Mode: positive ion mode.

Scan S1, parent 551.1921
peaks = {105.033: (19.3, "C7H5O+"), 149.060: (100.0, "C9H9O2+"), 150.063: 7.4, 193.087: (19.3, "C11H13O3+"), 194.091: 2.5}
ID: Composition C30H31O10+; not identified further. RT 5.3 min.

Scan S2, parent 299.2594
peaks = {81.070: (60.9, "C6H9+"), 83.085: (27.6, "C6H11+"), 95.085: (47.0, "C7H11+"), 97.101: (66.2, "C7H13+"), 107.085: (19.8, "C8H11+ loss of C10H24O3"), 109.101: (28.5, "C8H13+ loss of C10H22O3"), 111.117: (29.2, "C8H15+ loss of C10H20O3"), 123.117: (26.0, "C9H15+ loss of C9H20O3"), 141.129: (100.0, "C9H17O+ loss of C9H18O2"), 245.226: (31.6, "C18H29+ loss of 3 H2O"), 253.254: 50.1, 264.243: 19.6, 281.250: 30.7, 299.259: (43.7, "precursor")}
ID: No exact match. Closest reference: FA 18:2 ([M+H]+ 281.2475), shifted by +18.0106 (+H2O). That gives C18H35O3+. The scaffold is a hypothesis. RT 6.1 min.

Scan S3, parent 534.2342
peaks = {105.034: (17.2, "C7H5O+"), 113.060: (4.6, "C6H9O2+"), 149.061: (100.0, "C9H9O2+"), 150.065: 12.2, 169.101: 2.5, 193.085: (15.4, "C11H13O3+"), 194.094: 3.0, 261.106: 2.0, 307.121: 8.5, 308.123: 3.1, 351.145: (6.6, "C18H23O7+ loss of C9H13NO3")}
ID: Ion C27H36NO10+, likely [M+NH4]+ of C27H32O10; structure open. RT 5.1 min.
Structure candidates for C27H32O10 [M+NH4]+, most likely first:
- O=C(CCCC(=O)OCCOCCOC(=O)c1ccccc1)OCCOCCOC(=O)c1ccccc1 (in silico): 0.17
- CC(CC(=O)OCCOCCOC(=O)c1ccccc1)C(=O)OCCOCCOC(=O)c1ccccc1 (in silico): 0.03
- none of these: 0.80

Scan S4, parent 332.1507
peaks = {105.033: (26.1, "C7H5O+ benzoyl"), 149.061: (100.0, "C9H9O2+ loss of C9H13NO3"), 150.064: 10.8}
ID: C18H18O5, seen as [M+NH4]+; assigned to Diethylene glycol dibenzoate, O=C(OCCOCCOC(=O)c1ccccc1)c1ccccc1. RT 4.8 min.
Structure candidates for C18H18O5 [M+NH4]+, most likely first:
- Diethylene glycol dibenzoate, O=C(OCCOCCOC(=O)c1ccccc1)c1ccccc1: 0.97
- none of these: 0.03

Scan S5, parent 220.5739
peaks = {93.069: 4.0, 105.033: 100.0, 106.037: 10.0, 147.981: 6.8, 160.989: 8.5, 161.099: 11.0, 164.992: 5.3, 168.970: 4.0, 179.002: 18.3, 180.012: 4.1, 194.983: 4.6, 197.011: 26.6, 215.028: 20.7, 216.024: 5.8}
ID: Unknown. RT 5.4 min.

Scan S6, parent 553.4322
peaks = {85.102: (22.2, "C6H13+"), 89.060: (96.2, "C4H9O2+"), 99.117: (12.9, "C7H15+"), 111.117: (6.4, "C8H15+"), 113.133: (20.2, "C8H17+"), 117.092: (7.8, "C6H13O2+"), 125.132: (6.5, "C9H17+"), 127.148: (10.8, "C9H19+"), 133.086: (100.0, "C6H13O3+"), 177.114: (43.2, "C8H17O4+"), 183.210: (10.4, "C13H27+"), 221.140: (12.0, "C10H21O5+"), 371.228: (12.2, "C16H35O9+ loss of C13H26"), 553.432: (6.8, "precursor")}
ID: Ion C29H61O9+, likely [M+H]+ of C29H60O9; structure open. RT 6.1 min.
Structure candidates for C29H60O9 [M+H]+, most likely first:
- CCCCCCCCCCCCCOCCOCCOCCOCCOCCOCCOCCOCCO: 0.36
- CC(C)CCCCCCCCCCOCCOCCOCCOCCOCCOCCOCCOCCO: 0.05
- none of these: 0.59

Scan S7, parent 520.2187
peaks = {86.096: 2.7, 99.044: (4.5, "C5H7O2+"), 105.034: (19.9, "C7H5O+"), 125.000: 3.1, 149.060: (100.0, "C9H9O2+"), 150.064: 10.3, 184.075: (13.9, "C9H12O4+•"), 193.087: (16.5, "C11H13O3+"), 293.106: 6.1, 294.114: (4.2, "C18H16NO3+"), 337.131: (7.8, "C17H21O7+ loss of C9H13NO3"), 517.313: 2.1}
ID: Ion C26H34NO10+, likely [M+NH4]+ of C26H30O10; structure open. RT 4.9 min.
Structure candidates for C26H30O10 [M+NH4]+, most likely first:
- O=C(CCC(=O)OCCOCCOC(=O)c1ccccc1)OCCOCCOC(=O)c1ccccc1 (in silico): 0.23
- none of these: 0.77

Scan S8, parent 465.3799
peaks = {83.084: 6.1, 85.101: (32.8, "C6H13+"), 89.060: 100.0, 99.117: (16.5, "C7H15+"), 113.133: (14.8, "C8H17+"), 127.149: (7.1, "C9H19+"), 133.086: 89.9, 134.089: 6.0, 144.077: 3.9, 177.114: 29.7, 195.125: 6.7, 239.152: 4.4, 283.177: (34.8, "C12H27O7+ loss of C13H26"), 465.384: (7.8, "precursor")}
ID: Ion C25H53O7+, likely [M+H]+ of C25H52O7; structure open. RT 6.1 min.
Structure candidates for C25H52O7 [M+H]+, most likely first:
- CCCCCCCCCCCCCOCCOCCOCCOCCOCCOCCO: 0.30
- CC(C)CCCCCCCCCCOCCOCCOCCOCCOCCOCCO: 0.05
- none of these: 0.65

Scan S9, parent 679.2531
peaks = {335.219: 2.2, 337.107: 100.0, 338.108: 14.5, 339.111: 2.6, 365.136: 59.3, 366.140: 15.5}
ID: No annotation. RT 5.3 min.

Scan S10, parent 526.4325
peaks = {85.101: (22.0, "C6H13+"), 89.060: 70.9, 99.117: (13.6, "C7H15+"), 113.133: (14.6, "C8H17+"), 133.086: 100.0, 177.113: 48.2, 221.140: 13.5, 271.263: (11.0, "C17H35O2+"), 315.292: 9.8, 327.203: (48.8, "C14H31O8+ loss of C13H29N"), 328.208: 7.9, 509.407: (63.8, "C27H57O8+ loss of NH3"), 510.410: 19.2, 526.432: (15.4, "precursor")}
ID: Ion C27H60NO8+, likely [M+NH4]+ of C27H56O8; structure open. RT 6.0 min.
Structure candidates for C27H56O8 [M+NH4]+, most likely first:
- CCCCCCCCCCCCCOCCOCCOCCOCCOCCOCCOCCO: 0.30
- CC(C)CCCCCCCCCCOCCOCCOCCOCCOCCOCCOCCO: 0.16
- none of these: 0.54

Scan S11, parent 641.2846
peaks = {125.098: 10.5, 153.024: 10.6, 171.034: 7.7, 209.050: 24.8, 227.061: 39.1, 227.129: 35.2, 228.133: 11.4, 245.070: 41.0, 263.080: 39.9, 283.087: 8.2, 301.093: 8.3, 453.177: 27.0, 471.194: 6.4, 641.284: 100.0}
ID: No annotation. RT 4.5 min.

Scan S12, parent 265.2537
peaks = {79.055: (17.5, "C6H7+ loss of C12H26O"), 81.070: (24.4, "C6H9+ loss of C12H24O"), 93.071: (26.4, "C7H9+ loss of C11H24O"), 95.086: (25.5, "C7H11+ loss of C11H22O"), 97.101: (19.1, "C7H13+ loss of C11H20O"), 107.085: (27.7, "C8H11+ loss of C10H22O"), 110.104: 13.6, 111.080: (15.1, "C7H11O+ loss of C11H22"), 121.100: 24.4, 135.116: (42.9, "C10H15+ loss of C8H18O"), 151.150: 22.9, 247.242: (76.2, "C18H31+ loss of H2O"), 248.249: 19.7, 265.253: (100.0, "precursor")}
ID: Composition C18H33O+; not identified further. RT 5.9 min.

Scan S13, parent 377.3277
peaks = {85.101: (71.8, "C6H13+"), 89.059: 100.0, 99.118: (26.0, "C7H15+"), 107.071: (13.1, "C4H11O3+"), 111.118: (6.1, "C8H15+"), 113.132: (23.5, "C8H17+"), 127.150: 7.7, 133.087: 70.9, 149.062: 8.4, 177.112: 15.7, 183.215: 4.8, 195.124: (94.1, "C8H19O5+ loss of C13H26"), 196.126: 6.3, 377.329: (25.4, "precursor")}
ID: Ion C21H45O5+, likely [M+H]+ of C21H44O5; structure open. Class: Organooxygen compounds. RT 6.0 min.
Structure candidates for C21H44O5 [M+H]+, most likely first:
- 2-[2-[2-(2-tridecoxyethoxy)ethoxy]ethoxy]ethanol, CCCCCCCCCCCCCOCCOCCOCCOCCO: 0.43
- 2-[2-[2-[2-(11-methyldodecoxy)ethoxy]ethoxy]ethoxy]ethanol, CC(C)CCCCCCCCCCOCCOCCOCCOCCO: 0.05
- none of these: 0.52

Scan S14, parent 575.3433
peaks = {97.100: (21.5, "C7H13+"), 125.097: (38.8, "C8H13O+"), 171.104: 31.5, 227.129: (100.0, "C12H19O4+"), 245.138: (36.9, "C12H21O5+"), 261.114: (18.7, "C15H17O4+"), 337.108: 27.9, 369.228: (53.9, "C20H33O6+"), 387.238: (55.7, "C20H35O7+ loss of C9H16O4"), 388.239: 24.0, 415.235: (41.1, "C21H35O8+ loss of C8H16O3"), 539.320: (49.7, "C29H47O9+ loss of 2 H2O"), 557.332: (80.4, "C29H49O10+ loss of H2O"), 558.335: 19.7}
ID: Ion C29H51O11+, likely [M+H]+ of C29H50O11; structure open. RT 4.4 min.

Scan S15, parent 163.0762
peaks = {77.038: (21.2, "C6H5+ loss of C4H6O2"), 78.039: 5.7, 84.958: 4.5, 91.053: (15.7, "C7H7+ loss of C3H4O2"), 94.991: 7.8, 95.049: (5.3, "C6H7O+ loss of C4H4O"), 105.034: (51.0, "C7H5O+ loss of C3H6O"), 106.946: 6.7, 107.057: 6.5, 115.968: 8.2, 119.050: (45.3, "C8H7O+ loss of C2H4O"), 128.922: 6.5, 145.101: 9.4, 163.077: (100.0, "precursor")}
ID: Composition C10H11O2+; not identified further. RT 5.0 min.
Structure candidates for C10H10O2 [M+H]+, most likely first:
- Benzoylacetone, CC(=O)CC(=O)c1ccccc1: 0.08
- Spiro[bicyclo[4.2.0]octa-1,3,5-triene-7,2'-[1,3]dioxolane], c1ccc2c(c1)CC21OCCO1: 0.07
- Allyl benzoate, C=CCOC(=O)c1ccccc1: 0.04
- none of these: 0.81

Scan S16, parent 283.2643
peaks = {81.070: (33.3, "C6H9+"), 83.085: (64.0, "C6H11+"), 85.101: (48.7, "C6H13+ loss of C12H22O2"), 95.086: (38.6, "C7H11+ loss of C11H24O2"), 97.101: (48.3, "C7H13+ loss of C11H22O2"), 121.101: (47.1, "C9H13+ loss of C9H22O2"), 135.117: (43.8, "C10H15+ loss of C8H20O2"), 139.112: (42.3, "C9H15O+ loss of C9H20O"), 149.133: (42.3, "C11H17+ loss of C7H18O2"), 153.128: (29.8, "C10H17O+ loss of C8H18O"), 163.150: 45.2, 177.164: 36.4, 247.243: (100.0, "C18H31+ loss of 2 H2O"), 265.254: (50.7, "C18H33O+ loss of H2O")}
ID: Composition C18H35O2+; not identified further. RT 5.8 min.

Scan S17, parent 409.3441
peaks = {84.081: (100.0, "C5H10N+"), 85.084: 5.2, 105.033: (4.1, "C7H5O+"), 107.087: (5.1, "C8H11+"), 130.086: (21.8, "C6H12NO2+"), 147.114: (16.5, "C6H15N2O2+"), 149.062: 5.0, 213.115: 4.1, 245.152: 4.3, 346.314: 14.3, 347.323: 4.0, 361.136: 4.8, 407.009: 6.0, 409.344: (66.4, "precursor")}
ID: Ion C24H45N2O3+, likely [M+H]+ of C24H44N2O3; structure open. RT 4.8 min.

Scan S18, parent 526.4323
peaks = {85.101: (34.7, "C6H13+"), 89.059: 100.0, 99.117: (15.9, "C7H15+"), 127.148: (11.4, "C9H19+"), 133.086: 96.7, 177.113: 47.3, 221.139: 12.8, 227.239: (8.7, "C15H31O+"), 271.265: (14.9, "C17H35O2+"), 283.176: (16.2, "C12H27O7+"), 315.294: 8.6, 327.204: (48.4, "C14H31O8+ loss of C13H29N"), 509.405: (69.2, "C27H57O8+ loss of NH3"), 510.411: 20.9}
ID: Ion C27H60NO8+, likely [M+NH4]+ of C27H56O8; structure open. Class: Organooxygen compounds. RT 6.0 min.
Structure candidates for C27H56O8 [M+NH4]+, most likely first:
- CCCCCCCCCCCCCOCCOCCOCCOCCOCCOCCOCCO: 0.30
- CC(C)CCCCCCCCCCOCCOCCOCCOCCOCCOCCOCCO: 0.16
- none of these: 0.54

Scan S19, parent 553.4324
peaks = {85.101: (32.4, "C6H13+"), 87.044: (5.4, "C4H7O2+"), 89.060: (84.1, "C4H9O2+"), 99.117: (21.6, "C7H15+"), 113.133: (18.8, "C8H17+"), 117.092: (8.3, "C6H13O2+"), 127.149: (12.5, "C9H19+"), 133.087: (100.0, "C6H13O3+"), 134.090: 6.2, 177.113: (41.5, "C8H17O4+"), 221.140: (6.5, "C10H21O5+"), 271.262: (5.6, "C17H35O2+"), 371.230: (12.9, "C16H35O9+ loss of C13H26"), 553.430: (7.4, "precursor")}
ID: Ion C29H61O9+, likely [M+H]+ of C29H60O9; structure open. RT 6.0 min.
Structure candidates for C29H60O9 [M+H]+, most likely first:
- CCCCCCCCCCCCCOCCOCCOCCOCCOCCOCCOCCOCCO: 0.36
- CC(C)CCCCCCCCCCOCCOCCOCCOCCOCCOCCOCCOCCO: 0.05
- none of these: 0.59

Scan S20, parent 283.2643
peaks = {81.070: (56.0, "C6H9+"), 83.085: (87.2, "C6H11+"), 85.101: (61.4, "C6H13+ loss of C12H22O2"), 95.085: (59.7, "C7H11+ loss of C11H24O2"), 97.101: (71.4, "C7H13+ loss of C11H22O2"), 109.101: (48.1, "C8H13+ loss of C10H22O2"), 121.101: (57.5, "C9H13+ loss of C9H22O2"), 125.097: (52.3, "C8H13O+ loss of C10H22O"), 135.117: (68.9, "C10H15+ loss of C8H20O2"), 139.112: (61.8, "C9H15O+ loss of C9H20O"), 149.133: (75.4, "C11H17+ loss of C7H18O2"), 153.128: (48.4, "C10H17O+ loss of C8H18O"), 247.244: (100.0, "C18H31+ loss of 2 H2O"), 265.254: (66.5, "C18H33O+ loss of H2O")}
ID: Composition C18H35O2+; not identified further. RT 5.9 min.

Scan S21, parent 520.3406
peaks = {86.097: (18.6, "C5H12N+"), 104.107: (58.5, "C5H14NO+"), 105.034: 3.9, 125.000: (14.6, "C2H6O4P+"), 163.077: (12.8, "C10H11O2+"), 180.988: 4.2, 184.075: (100.0, "C5H15NO4P+"), 185.082: (8.4, "C9H13O4+"), 262.998: 4.9, 502.331: (5.4, "C26H49NO6P+ loss of H2O"), 517.300: 4.7, 517.338: 3.8, 518.333: 5.3, 520.341: 58.5}
ID: Fragments are those of a lysophosphatidylcholine. Mass fits LPC 18:2, C26H50NO7P, as [M+H]+. Double-bond position and branching are not determined. RT 5.0 min.

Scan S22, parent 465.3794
peaks = {85.101: (20.7, "C6H13+"), 89.060: 100.0, 99.117: (11.7, "C7H15+"), 107.071: (5.0, "C4H11O3+"), 113.133: (12.5, "C8H17+"), 117.092: (6.4, "C6H13O2+"), 127.149: (6.4, "C9H19+"), 133.087: 82.2, 177.112: 24.7, 183.213: 4.9, 195.125: 4.8, 239.150: (4.6, "C10H23O6+"), 283.176: (29.8, "C12H27O7+ loss of C13H26"), 465.380: (6.5, "precursor")}
ID: Ion C25H53O7+, likely [M+H]+ of C25H52O7; structure open. RT 6.1 min.
Structure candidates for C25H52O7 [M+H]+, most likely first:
- CCCCCCCCCCCCCOCCOCCOCCOCCOCCOCCO: 0.30
- CC(C)CCCCCCCCCCOCCOCCOCCOCCOCCOCCO: 0.05
- none of these: 0.65

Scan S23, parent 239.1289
peaks = {86.068: 8.1, 89.061: (8.5, "C4H9O2+ loss of C9H10O2"), 97.063: 8.7, 105.034: (86.7, "C7H5O+ loss of C6H14O3"), 108.092: 7.3, 117.090: (13.1, "C6H13O2+ loss of C7H6O2"), 123.045: (12.1, "C7H7O2+ loss of C6H12O2"), 125.094: 9.1, 129.093: 7.5, 163.075: (100.0, "C10H11O2+ loss of C3H8O2"), 179.109: 7.5, 179.995: 16.6, 221.176: 8.1, 227.094: 8.5}
ID: Ion C13H19O4+, likely [M+H]+ of C13H18O4; structure open. RT 4.3 min.
Structure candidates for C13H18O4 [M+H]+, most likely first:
- 1-(2-hydroxypropoxy)propan-2-yl benzoate, CC(O)COCC(C)OC(=O)c1ccccc1: 0.38
- 1-(1-hydroxypropan-2-yloxy)propan-2-yl benzoate, CC(CO)OCC(C)OC(=O)c1ccccc1: 0.10
- [(4S,5S)-4,5-dihydroxyhexan-2-yl] benzoate, CC(CC(O)C(C)O)OC(=O)c1ccccc1: 0.04
- (2,4-dihydroxy-3-methylpentyl) benzoate, CC(O)C(C)C(O)COC(=O)c1ccccc1: 0.03
- none of these: 0.45

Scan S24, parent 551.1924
peaks = {105.034: (18.1, "C7H5O+"), 119.083: 2.2, 127.113: 3.4, 149.060: (100.0, "C9H9O2+"), 149.098: 2.3, 150.064: 8.5, 161.128: 2.3, 163.077: 8.3, 193.087: (25.0, "C11H13O3+"), 362.145: 2.9, 365.142: (6.4, "C22H21O5+ loss of C8H10O5"), 548.384: 3.3, 549.344: 2.4, 549.401: 3.0}
ID: Ion C30H31O10+, likely [M+H]+ of C30H30O10; structure open. RT 5.4 min.
Structure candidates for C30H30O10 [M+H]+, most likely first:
- O=C(OCCOCCOC(=O)c1ccccc1C(=O)OCCOCCOC(=O)c1ccccc1)c1ccccc1 (in silico): 0.22
- none of these: 0.78

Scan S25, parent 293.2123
peaks = {95.049: (23.3, "C6H7O+ loss of C12H22O2"), 95.087: (7.3, "C7H11+ loss of C11H18O3"), 99.080: (10.9, "C6H11O+ loss of C12H18O2"), 131.084: 6.3, 149.090: 7.6, 151.113: (100.0, "C10H15O+ loss of C8H14O2"), 152.117: 13.0, 163.111: 12.0, 177.129: 19.3, 223.134: (16.8, "C13H19O3+ loss of C5H10"), 275.201: (17.3, "C18H27O2+ loss of H2O"), 276.204: 8.3, 277.216: 7.9, 293.212: (88.8, "precursor")}
ID: Composition C18H29O3+; not identified further. RT 4.9 min.
Structure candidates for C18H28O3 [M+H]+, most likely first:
- CCCCCc1ccc(C=CCCCCCCC(=O)O)o1 (in silico): 0.12
- none of these: 0.88

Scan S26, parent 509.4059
peaks = {85.102: (25.1, "C6H13+"), 89.060: 100.0, 99.117: (19.2, "C7H15+"), 111.117: (6.9, "C8H15+"), 113.133: (11.6, "C8H17+"), 127.150: 5.6, 131.071: (4.6, "C6H11O3+"), 133.087: 89.9, 134.089: 7.0, 177.114: 29.7, 227.240: 4.6, 239.150: (5.0, "C10H23O6+"), 283.177: (4.8, "C12H27O7+"), 327.202: (13.6, "C14H31O8+ loss of C13H26")}
ID: Ion C27H57O8+, likely [M+H]+ of C27H56O8; structure open. RT 6.0 min.
Structure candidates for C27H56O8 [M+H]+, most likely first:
- CCCCCCCCCCCCCOCCOCCOCCOCCOCCOCCOCCO: 0.13
- CC(C)CCCCCCCCCCOCCOCCOCCOCCOCCOCCOCCO: 0.09
- none of these: 0.78

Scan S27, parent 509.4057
peaks = {85.101: (21.8, "C6H13+"), 89.060: 100.0, 90.063: 5.7, 99.117: (9.2, "C7H15+"), 113.132: (16.7, "C8H17+"), 127.148: (9.9, "C9H19+"), 133.086: 81.7, 134.088: 4.9, 177.112: 38.1, 183.213: 5.6, 221.137: 7.0, 283.179: 5.9, 315.293: 6.4, 327.200: (11.9, "C14H31O8+ loss of C13H26")}
ID: Ion C27H57O8+, likely [M+H]+ of C27H56O8; structure open. RT 6.1 min.
Structure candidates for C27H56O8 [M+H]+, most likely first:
- CCCCCCCCCCCCCOCCOCCOCCOCCOCCOCCOCCO: 0.13
- CC(C)CCCCCCCCCCOCCOCCOCCOCCOCCOCCOCCO: 0.09
- none of these: 0.78

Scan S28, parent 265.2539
peaks = {79.054: (16.5, "C6H7+ loss of C12H26O"), 81.070: (44.8, "C6H9+ loss of C12H24O"), 83.086: (16.4, "C6H11+ loss of C12H22O"), 95.086: (28.2, "C7H11+ loss of C11H22O"), 97.101: (26.9, "C7H13+ loss of C11H20O"), 109.101: (10.5, "C8H13+ loss of C10H20O"), 121.101: (16.8, "C9H13+ loss of C9H20O"), 123.117: (10.0, "C9H15+ loss of C9H18O"), 135.118: (11.6, "C10H15+ loss of C8H18O"), 136.119: 11.0, 139.112: (11.5, "C9H15O+ loss of C9H18"), 247.243: (56.1, "C18H31+ loss of H2O"), 248.249: 12.3, 265.254: (100.0, "precursor")}
ID: Composition C18H33O+; not identified further. RT 5.9 min.

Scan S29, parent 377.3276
peaks = {85.101: (49.6, "C6H13+"), 89.060: 100.0, 99.118: (12.4, "C7H15+"), 107.071: (8.5, "C4H11O3+"), 111.116: 5.1, 113.132: (11.7, "C8H17+"), 127.150: (6.2, "C9H19+"), 133.086: 61.6, 134.089: 4.8, 141.163: (4.2, "C10H21+"), 151.096: 7.8, 177.113: 10.4, 195.124: (83.8, "C8H19O5+ loss of C13H26"), 377.328: (16.6, "precursor")}
ID: Ion C21H45O5+, likely [M+H]+ of C21H44O5; structure open. Class: Organooxygen compounds. RT 6.1 min.
Structure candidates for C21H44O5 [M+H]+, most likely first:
- 2-[2-[2-(2-tridecoxyethoxy)ethoxy]ethoxy]ethanol, CCCCCCCCCCCCCOCCOCCOCCOCCO: 0.43
- 2-[2-[2-[2-(11-methyldodecoxy)ethoxy]ethoxy]ethoxy]ethanol, CC(C)CCCCCCCCCCOCCOCCOCCOCCO: 0.05
- none of these: 0.52

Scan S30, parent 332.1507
peaks = {77.005: 2.9, 83.085: 3.5, 97.066: 2.9, 105.033: (21.5, "C7H5O+ benzoyl"), 106.036: 3.3, 113.061: 2.9, 149.061: (100.0, "C9H9O2+ loss of C9H13NO3"), 150.067: 5.1, 185.120: 3.0, 224.136: 3.1, 231.135: 3.2, 235.085: 2.9, 237.955: 4.1, 264.195: 2.9}
ID: C18H18O5, seen as [M+NH4]+; assigned to Diethylene glycol dibenzoate, O=C(OCCOCCOC(=O)c1ccccc1)c1ccccc1. RT 5.2 min.
Structure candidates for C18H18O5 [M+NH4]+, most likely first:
- Diethylene glycol dibenzoate, O=C(OCCOCCOC(=O)c1ccccc1)c1ccccc1: 0.92
- none of these: 0.08

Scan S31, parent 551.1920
peaks = {105.033: (24.8, "C7H5O+"), 149.060: (100.0, "C9H9O2+"), 150.063: 9.6, 193.087: (20.3, "C11H13O3+"), 194.090: 2.5}
ID: Composition C30H31O10+; not identified further. RT 5.4 min.

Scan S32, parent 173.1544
peaks = {83.049: (12.5, "C5H7O+ loss of C5H14O"), 85.066: (7.7, "C5H9O+ loss of C5H12O"), 85.097: 13.3, 89.060: 58.6, 94.072: 7.7, 96.091: 8.5, 103.075: (41.0, "C5H11O2+ loss of C5H10"), 104.081: 7.7, 107.086: (9.6, "C8H11+ loss of C2H10O2"), 117.091: (21.2, "C6H13O2+ loss of C4H8"), 131.089: 8.7, 136.123: 8.1, 163.031: 9.8, 173.155: (100.0, "precursor")}
ID: Ion C10H21O2+, likely [M+H]+ of C10H20O2; structure open. RT 4.8 min.
Structure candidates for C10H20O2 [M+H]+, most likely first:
- Methyl nonanoate, CCCCCCCCC(=O)OC: 0.30
- Capric acid, CCCCCCCCCC(=O)O: 0.30
- none of these: 0.40

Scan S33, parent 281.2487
peaks = {81.070: (49.0, "C6H9+"), 83.086: (23.1, "C6H11+ loss of C12H22O2"), 95.085: (17.1, "C7H11+ loss of C11H22O2"), 97.101: (100.0, "C7H13+ loss of C11H20O2"), 111.117: (29.9, "C8H15+ loss of C10H18O2"), 121.102: (27.0, "C9H13+ loss of C9H20O2"), 123.117: (25.4, "C9H15+ loss of C9H18O2"), 133.101: (19.0, "C10H13+ loss of C8H20O2"), 147.115: 18.5, 161.134: 22.3, 165.126: 26.2, 175.146: 20.2, 245.226: (37.2, "C18H29+ loss of 2 H2O"), 263.241: 41.7}
ID: Composition C18H33O2+; not identified further. RT 5.5 min.

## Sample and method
Species: Homo sapiens
Acquired on: maXis
Material: stool
Extract: ethanol extraction
Recent antibiotic use: <1 month
Title: CMI - UVA Fecal Metabolomics 10.11.2018
